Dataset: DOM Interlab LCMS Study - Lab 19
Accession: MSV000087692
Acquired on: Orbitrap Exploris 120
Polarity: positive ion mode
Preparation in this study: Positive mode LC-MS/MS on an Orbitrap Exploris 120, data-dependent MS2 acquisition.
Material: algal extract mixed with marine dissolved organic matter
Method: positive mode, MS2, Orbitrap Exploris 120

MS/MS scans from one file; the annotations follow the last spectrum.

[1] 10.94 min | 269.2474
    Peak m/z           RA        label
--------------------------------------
     57.0699           30      C4H9+
     69.0699           83      C5H9+
     81.0699           48      C6H9+
     83.0855           70     C6H11+
     93.0698           22      C7H9+
     95.0855           77     C7H11+
     97.0648           42     C6H9O+
     97.1011           43     C7H13+
     99.0804           23    C6H11O+
    101.0597           25    C5H9O2+
    107.0855           51     C8H11+
    109.0647           24     C7H9O+
    109.1011           98     C8H13+
    111.0440           30
    111.0804           26    C7H11O+
    111.1168           28     C8H15+
    113.0596           41    C6H9O2+
    121.1011           71
    123.0804          100
    123.1168           70
    125.0960           48    C8H13O+
    127.1117           20    C8H15O+
    135.1168           52    C10H15+
    137.0960           44
    137.1324           29    C10H17+
    139.1117           22    C9H15O+
    149.0961           22
    149.1325           37
    163.1117           21
    163.1481           26
    165.0910           62
    202.0777           40
    219.2107           28    C16H27+
    233.1536           21
    251.1642           20
    251.2005           20
[2] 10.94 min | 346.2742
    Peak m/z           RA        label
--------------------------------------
     55.0543            1
     59.0492            1
     69.0699            2
     81.0699            1
     83.0855            2
     85.0648            1
     93.0698            1
     95.0855            3     C7H11+
     97.0648            4     C6H9O+
     97.1012            1
     99.0440            3
     99.0804            1
    101.0596            2
    107.0855            1
    109.0648            2
    109.1011            2
    111.0441            1
    111.0804            2
    113.0597            4    C6H9O2+
    115.0753            1
    121.1011            2
    123.0804            3
    123.1168            1
    125.0597            1
    125.0961            2
    135.1168            1
    137.0961            1
    165.0911            1
    169.0859            2
    202.0777            4
    300.2686           55   C21H34N+
    301.2721            2
    310.2531            9   C22H32N+
    328.2635           72  C22H34NO+
    329.2670            3
    346.2741          100 C22H36NO2+ precursor
[3] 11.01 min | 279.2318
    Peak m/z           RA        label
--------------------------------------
     57.0699           55      C4H9+
     67.0542           50      C5H7+
     69.0699           39      C5H9+
     71.0855           41     C5H11+
     81.0699           72      C6H9+
     83.0855           26     C6H11+
     93.0699           24      C7H9+
     95.0855           69     C7H11+
     97.0648           13     C6H9O+
     97.1012           13     C7H13+
    107.0855           28     C8H11+
    109.1011           74     C8H13+
    111.0804           13    C7H11O+
    119.0855           13     C9H11+
    121.1012           47
    123.0804           28
    123.1168           41
    125.0960           13    C8H13O+
    127.1117           16    C8H15O+
    133.1011           12    C10H13+
    135.1168           26    C10H15+
    137.0961           38
    137.1325           12    C10H17+
    139.1117           22    C9H15O+
    141.1274           37    C9H17O+
    149.0233           15
    149.1325           16    C11H17+
    151.1119           11   C10H15O+
    163.1118           14   C11H15O+
    169.1222           12  C10H17O2+
    173.1325           14
    202.0777           53
    219.0571           14
    221.1146           15
    261.2214           15   C18H29O+
    279.2319          100 C18H31O2+ precursor
[4] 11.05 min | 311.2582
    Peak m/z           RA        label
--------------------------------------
     55.0179           17     C3H3O+
     55.0543           11      C4H7+
     57.0699            9      C4H9+
     67.0542           27      C5H7+
     69.0699           65      C5H9+
     79.0543           11      C6H7+
     81.0699           42      C6H9+
     83.0855           42     C6H11+
     93.0699           32      C7H9+
     95.0855           51     C7H11+
     97.0648           13     C6H9O+
     97.1012           20     C7H13+
    107.0855           31     C8H11+
    109.1011           45     C8H13+
    111.0804           11    C7H11O+
    121.1012           35
    123.0804            8
    123.1168           19
    125.0960            9    C8H13O+
    133.1012            8    C10H13+
    135.0804            7    C9H11O+
    135.1168           44    C10H15+
    137.0961            8
    137.1325           13    C10H17+
    149.0961            8   C10H13O+
    149.1325           15    C11H17+
    151.1482            9    C11H19+
    153.0910            9   C9H13O2+
    153.1274          100   C10H17O+
    163.1483            8    C12H19+
    202.0777           24
    233.2264           22    C17H29+
    243.2107           15    C18H27+
    251.2370           17   C17H31O+
    261.2214           28   C18H29O+
    279.2319           99  C18H31O2+
[5] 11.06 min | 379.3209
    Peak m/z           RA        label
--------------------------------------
     55.0542           10      C4H7+
     57.0699           10      C4H9+
     69.0699           44      C5H9+
     81.0699           21      C6H9+
     83.0855           35     C6H11+
     85.0648           15     C5H9O+
     95.0855           53     C7H11+
     97.0647           24     C6H9O+
     97.1011           21     C7H13+
     99.0440           16    C5H7O2+
     99.0804            9    C6H11O+
    101.0597           10    C5H9O2+
    107.0855           21     C8H11+
    109.0647           14     C7H9O+
    109.1011          100     C8H13+
    111.0440            9    C6H7O2+
    111.0804           14    C7H11O+
    111.1168           17     C8H15+
    113.0597           21    C6H9O2+
    119.0854            9     C9H11+
    121.1011           29
    123.0804           27
    123.1168           48
    125.0960           13    C8H13O+
    135.1168           18    C10H15+
    137.0961           25
    137.1325           22    C10H17+
    149.1325           20    C11H17+
    151.1117           11   C10H15O+
    151.1481           24    C11H19+
    155.1066           11   C9H15O2+
    161.1325            9    C12H17+
    163.1481           14    C12H19+
    202.0777           23
    361.3103           22  C24H41O2+
    379.3207           82 C24H43O3+ precursor
[6] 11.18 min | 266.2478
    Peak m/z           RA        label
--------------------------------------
     69.0699           13      C5H9+
     81.0698            6      C6H9+
     83.0855            9     C6H11+
     93.0699           11      C7H9+
     95.0855           15     C7H11+
     96.0889            4
     97.0648            7     C6H9O+
    101.0596            5
    107.0854            9     C8H11+
    109.0647           10     C7H9O+
    109.1012           13     C8H13+
    110.1044            5
    111.0439            5
    111.0804            6    C7H11O+
    111.1168            6     C8H15+
    113.0597           11
    119.0855           10     C9H11+
    121.1011           27
    123.0804           26
    123.1167            7
    125.0961            6    C8H13O+
    128.1434           14    C8H18N+
    133.1011            5    C10H13+
    135.0805            5    C9H11O+
    135.1167            5    C10H15+
    137.0960           10
    138.1277           73    C9H16N+
    150.1358            5
    163.1117            7
    169.0859           11
    202.0777           31
    209.1172            9
    221.1897            4   C15H25O+
    248.1726            5
    249.1846            7
    266.2478          100 C17H32NO+ precursor
[7] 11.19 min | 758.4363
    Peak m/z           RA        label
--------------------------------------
     81.0699            5      C6H9+
     83.0855            6     C6H11+
     85.1012            3
     95.0855            7     C7H11+
     97.0647            2
     97.1011           12     C7H13+
     99.0439            2
    107.0854            4     C8H11+
    109.1011            5     C8H13+
    123.0804            2
    123.1168            3
    125.0960           22    C8H13O+
    135.0804            3
    137.1325            1
    153.0910            5   C9H13O2+
    157.1223            2
    171.1015            8   C9H15O3+
    185.1171            4
    189.1121            8   C9H17O4+
    191.0009            2
    202.0777           10
    203.0808            2
    203.1277           19  C10H19O4+
    227.1277           15  C12H19O4+
    239.2369            5   C16H31O+
    245.1383            2
    257.2473            2
    259.1539           60  C13H23O5+
    313.2737          100  C19H37O3+
    314.2768            3
    465.2517            1
    483.3679            5  C28H51O6+
    485.1685            3
    497.3836           55  C29H53O6+
    498.3872            2
    539.2887            6 C25H47O10S+
[8] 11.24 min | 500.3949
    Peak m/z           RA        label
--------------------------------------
     55.0542           22      C4H7+
     57.0699           20      C4H9+
     59.0492           40     C3H7O+
     69.0699           84      C5H9+
     81.0699           44      C6H9+
     83.0855           66     C6H11+
     85.0648           27     C5H9O+
     95.0855           91     C7H11+
     97.0648           88     C6H9O+
     97.1011           41     C7H13+
     99.0440           62    C5H7O2+
     99.0804           42    C6H11O+
    101.0597           49    C5H9O2+
    107.0855           41     C8H11+
    109.0647           25     C7H9O+
    109.1011          100     C8H13+
    111.0804           27    C7H11O+
    111.1167           24     C8H15+
    113.0597           50    C6H9O2+
    115.0753           27   C6H11O2+
    121.1011           42
    123.0416           24
    123.0804           64
    123.1168           87
    125.0961           37    C8H13O+
    131.0702           22   C6H11O3+
    135.1168           24    C10H15+
    137.0961           25
    137.1324           23    C10H17+
    149.1325           27    C11H17+
    151.1482           25    C11H19+
    155.1066           19   C9H15O2+
    170.1176           67  C9H16NO2+
    202.0777           57
    313.2737           30  C19H37O3+
    482.3841           30 C28H52NO5+

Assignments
1 (269.2474): Ion C17H33O2+, likely [M+H]+ of C17H32O2; structure open.
2 (346.2742): Ion formula C22H36NO2+; adduct and structure open. Confidence 1.00.
3 (279.2318): Ion formula C18H31O2+; adduct and structure open. Likely class: Fatty Acyls. Confidence 1.00.
4 (311.2582): Ion formula C19H35O3+; adduct and structure open. Confidence 1.00.
5 (379.3209): Ion formula probably C24H43O3+. Confidence 0.76.
6 (266.2478): Ion formula C17H32NO+; adduct and structure open. Confidence 0.97.
7 (758.4363): Ion C35H68NO14S+, likely [M+NH4]+ of C35H64O14S; structure open. Likely class: Glycerolipids. Confidence 0.91.
8 (500.3949): Formula only (level 4): C28H53NO6, [M+H]+.
